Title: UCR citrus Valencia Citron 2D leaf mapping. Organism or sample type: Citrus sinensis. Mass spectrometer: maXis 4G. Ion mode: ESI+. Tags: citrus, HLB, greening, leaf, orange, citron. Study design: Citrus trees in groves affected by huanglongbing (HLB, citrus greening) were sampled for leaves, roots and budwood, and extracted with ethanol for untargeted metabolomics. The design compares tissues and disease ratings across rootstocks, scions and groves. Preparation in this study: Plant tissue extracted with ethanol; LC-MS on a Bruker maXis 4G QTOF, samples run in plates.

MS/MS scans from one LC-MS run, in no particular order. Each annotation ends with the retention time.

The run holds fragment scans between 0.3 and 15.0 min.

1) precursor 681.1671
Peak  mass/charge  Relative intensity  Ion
1  151.0390  29  C8H7O3+
2  208.0696  24
3  307.0620  35  C18H11O5+
4  325.0734  31
5  337.0677  47  C19H13O6+
6  355.0832  32  C19H15O7+
7  375.0873  27  C22H15O6+
8  379.0843  50
9  391.0826  27  C22H15O7+
10  421.0951  36
11  433.0903  27
12  440.0985  27
13  457.1143  34
14  495.0948  26  C18H23O16+
15  561.1242  28  C26H25O14+
16  645.1505  36
17  663.1531  59  C30H31O17+ (loss of H2O)
18  681.1710  100  C30H33O18+ precursor
Likely formula C30H32O18 ([M+H]+, ion C30H33O18+). RT = 2.15 min.
Chance of each structure for C30H32O18 [M+H]+: 0.08 O=C(O)CC(=O)OCC1OC(c2c(O)c(C3OC(CO)C(O)C(O)C3O)c3oc(-c4ccc(O)cc4)cc(=O)c3c2O)C(O)C(O)C1O (in silico); 0.05 O=C(O)CC(=O)OCC1OC(c2c(O)c(C3OC(CO)C(O)C(O)C3O)c(O)c3c(=O)cc(-c4ccc(O)cc4)oc23)C(O)C(O)C1O (in silico); 0.87 something else

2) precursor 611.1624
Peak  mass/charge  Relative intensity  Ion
1  311.0561  22
2  341.0647  47  C18H13O7+
3  353.0645  38  C19H13O7+
4  371.0760  28  C19H15O8+
5  391.0806  10
6  395.0768  29
7  407.0697  12  C11H19O16+
8  419.0695  14  C12H19O16+
9  437.0858  12
10  443.0975  13
11  455.0943  19
12  473.1060  31  C23H21O11+
13  491.1243  13
14  515.1218  13  C25H23O12+ (loss of C2H8O4)
15  575.1437  15  C27H27O14+ (loss of 2 H2O)
16  593.1481  48  C27H29O15+ (loss of H2O)
17  594.1514  14
18  611.1615  100  C27H31O16+ precursor
Tentative: Luteolin 6-C-glucoside 8-C-arabinoside (C27H30O16, [M+H]+), O=c1cc(-c2ccc(O)c(O)c2)oc2c(C3OC(CO)C(O)C(O)C3O)c(O)c(C3OC(CO)C(O)C(O)C3O)c(O)c12, or a close isomer. Class: Phenylpropanoids and polyketides / Flavonoids. RT = 1.70 min

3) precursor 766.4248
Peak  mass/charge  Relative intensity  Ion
1  125.0702  10  C6H9N2O+
2  159.0928  5  C10H11N2+
3  200.1036  6  C8H14N3O3+
4  226.1123  5
5  256.1452  21
6  257.1478  10
7  284.1395  26  C16H18N3O2+
8  355.1755  42
9  356.1797  10
10  426.2210  6
11  440.2655  10
12  468.2620  15
13  539.3039  4
14  554.2730  9
15  653.3428  9
16  667.3514  17  C33H47N8O7+ (loss of C5H9NO)
17  738.4337  5  C37H56N9O7+ (loss of CO)
18  766.4235  100  C38H56N9O8+ precursor
Likely formula C38H55N9O8 ([M+H]+, ion C38H56N9O8+). Likely class: Carboxylic acids and derivatives. RT = 4.24 min

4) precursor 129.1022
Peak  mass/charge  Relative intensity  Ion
1  87.0233  7
2  87.0905  28  C4H11N2+ (loss of C2H2O)
3  88.0748  15  C4H10NO+ (loss of C2H3N)
4  100.0576  7
5  129.1011  100  C6H13N2O+ precursor
Ion formula C6H13N2O+; adduct and structure open. RT = 14.59 min

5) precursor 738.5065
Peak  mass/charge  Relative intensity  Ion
1  119.0930  4
2  124.0139  5
3  149.1346  7
4  239.2345  4
5  261.2218  7  C18H29O+
6  263.2262  7
7  304.2608  4
8  337.2692  5
9  479.4307  4
10  518.6036  4
11  597.4878  100  C39H65O4+
12  597.5479  6
13  598.4896  35
14  599.5015  16  C39H67O4+
15  735.4528  4
16  736.4951  6
17  737.0059  13
18  738.5096  42  C41H73NO8P+ precursor
Fragments are those of a phosphatidylethanolamine. Mass fits PE 36:5, C41H72NO8P, as [M+H]+. RT = 11.96 min

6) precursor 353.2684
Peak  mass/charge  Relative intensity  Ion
1  93.0724  24
2  95.0856  34  C7H11+
3  121.0994  21
4  123.1173  37  C9H15+
5  133.1002  13  C10H13+
6  149.1341  14
7  174.1307  13
8  201.1620  14
9  243.2047  10
10  261.2194  100  C18H29O+ (loss of C3H8O3)
11  262.2034  14
12  262.2291  22
13  297.8624  10
14  324.0933  16
15  327.7907  11
16  335.2550  31  C21H35O3+ (loss of H2O)
17  349.0657  15
18  353.2675  98  C21H37O4+ precursor
Ion formula C21H37O4+; adduct and structure open. RT = 6.86 min

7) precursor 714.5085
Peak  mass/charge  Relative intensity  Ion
1  98.0574  4
2  109.1008  4  C8H13+
3  135.1214  5
4  147.1024  4
5  233.2215  5
6  239.2302  4
7  252.1689  4
8  291.2168  4  C15H31O5+
9  304.2544  4
10  313.2739  9  C19H37O3+
11  478.7631  6
12  573.4839  100  C37H65O4+
13  574.4919  44  C33H69NO4P+
14  575.4991  22
15  604.6639  5
16  711.4597  5
17  711.5012  6
18  714.5017  31  C39H73NO8P+ precursor
Lipid: PE 34:3 (C39H72NO8P, [M+H]+). RT = 12.74 min

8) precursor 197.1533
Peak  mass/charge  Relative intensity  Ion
1  81.0693  7  C6H9+
2  83.0853  14  C6H11+
3  95.0853  8  C7H11+
4  105.0647  8
5  119.0851  11  C9H11+ (loss of C3H10O2)
6  133.1004  15  C10H13+ (loss of C2H8O2)
7  135.1173  19  C10H15+ (loss of C2H6O2)
8  137.1307  16
9  161.1311  35  C12H17+ (loss of 2 H2O)
10  162.1351  11
11  173.0495  12
12  174.9737  35
13  176.0407  17
14  179.0468  16
15  179.1435  100  C12H19O+ (loss of H2O)
16  182.0493  18
17  192.9818  16
18  197.1534  57  C12H21O2+ precursor
Ion formula C12H21O2+; adduct and structure open. RT = 4.32 min.
Chance of each structure for C12H20O2 [M+H]+: 0.24 6-Dodecen-4-olide, CCCCCC=CCC1CCC(=O)O1; 0.12 CC1(C)CCC(C)(C)C2OC(=O)CC21; 0.11 6,8,8,9-tetramethyl-2-oxabicyclo[4.2.1]nonan-3-one, CC1C2OC(=O)CCC1(C)CC2(C)C; 0.07 9-butyl-1-oxaspiro[4.4]nonan-2-one, CCCCC1CCCC12CCC(=O)O2; 0.46 something else

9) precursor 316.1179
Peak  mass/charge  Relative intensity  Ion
1  81.0706  4
2  149.0263  4
3  149.0586  33  C9H9O2+
4  215.0563  6
5  231.9406  4
6  257.0667  5
7  258.0777  19  C14H12NO4+ (loss of C3H6O)
8  259.0749  8
9  272.0896  7  C15H14NO4+ (loss of C2H4O)
10  281.2653  4
11  284.0226  4
12  284.0570  15
13  286.0690  94  C15H12NO5+ (loss of C2H6)
14  287.0717  12
15  298.2684  5
16  300.0837  4  C16H14NO5+ (loss of CH4)
17  301.0909  5
18  316.1167  100  C17H18NO5+ precursor
Likely formula C17H17NO5 ([M+H]+, ion C17H18NO5+). Likely class: Quinolines and derivatives. RT = 6.01 min

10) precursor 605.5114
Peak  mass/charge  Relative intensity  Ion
1  93.0746  8
2  95.0867  10  C7H11+
3  109.1008  15  C8H13+
4  119.0866  12  C9H11+
5  134.1005  8
6  137.1337  8  C10H17+
7  145.0994  8
8  159.1147  11
9  261.2235  44
10  262.2202  19
11  327.2885  100  C20H39O3+
12  328.2987  22
13  335.2593  57  C21H35O3+
14  336.2631  23
15  587.5100  29
16  588.5031  14
17  603.3372  8
18  605.5114  49  C38H69O5+ precursor
Likely formula C38H68O5 ([M+H]+, ion C38H69O5+). Likely class: Glycerolipids. RT = 12.50 min

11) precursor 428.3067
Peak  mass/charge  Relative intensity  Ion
1  340.1800  3
2  384.2441  16  C26H30N3+ (loss of C3H8)
3  385.2480  4
4  386.2505  1
5  398.2578  3  C27H32N3+ (loss of C2H6)
6  399.2607  1
7  400.2714  1  C27H34N3+ (loss of C2H4)
8  428.3058  100  C29H38N3+ precursor
Ion formula C29H38N3+; adduct and structure open. RT = 7.71 min.
Chance of each structure for C29H38N3 [M]+: 0.07 CCNc1ccc(C(=C2C=CC(=[N+](CC)CC)C=C2)c2ccc(N(CC)CC)cc2)cc1; 0.06 CCN(CC)c1ccc(C(=C2C=CC(=[N+](C)C)C=C2)c2ccc(N(CC)CC)cc2)cc1; 0.87 something else

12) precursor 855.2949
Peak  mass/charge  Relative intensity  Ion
1  83.0498  40  C5H7O+
2  177.0564  12
3  195.0310  21
4  203.0901  11  C9H15O5+
5  207.0672  14
6  209.0816  17  C11H13O4+
7  215.0672  12
8  229.1029  13  C18H13+
9  245.1035  51  C11H17O6+
10  303.0858  100  C16H15O6+
11  304.0905  38
12  342.0351  11
13  345.0940  18  C18H17O7+
14  357.1388  12  C13H25O11+
15  413.1241  11  C22H21O8+
16  465.1423  35
17  611.2000  23
18  693.2396  18  C33H41O16+
Likely formula C39H50O21 ([M+H]+, ion C39H51O21+). RT = 3.44 min

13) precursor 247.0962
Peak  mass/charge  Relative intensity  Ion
1  113.0631  8
2  133.0996  5  C10H13+
3  135.1176  5
4  146.0520  5
5  149.0988  5
6  153.0693  7  C12H9+ (loss of C2H6O4)
7  155.0837  5
8  158.0690  6
9  173.0947  5  C12H13O+ (loss of C2H2O3)
10  183.0794  5  C13H11O+ (loss of CH2O2 + H2O)
11  184.0331  8
12  199.0772  5
13  202.0645  6
14  213.0574  17
15  229.0846  100  C14H13O3+ (loss of H2O)
16  230.0907  40
17  234.0367  5
18  247.0940  41  C14H15O4+ precursor
Ion formula C14H15O4+; adduct and structure open. RT = 3.16 min.
Chance of each structure for C14H14O4 [M+H]+: 0.07 Marmesin, CC(C)(O)C1Cc2cc3ccc(=O)oc3cc2O1; 0.05 Aegelinol, CC1(C)Oc2cc3oc(=O)ccc3cc2CC1O; 0.88 something else
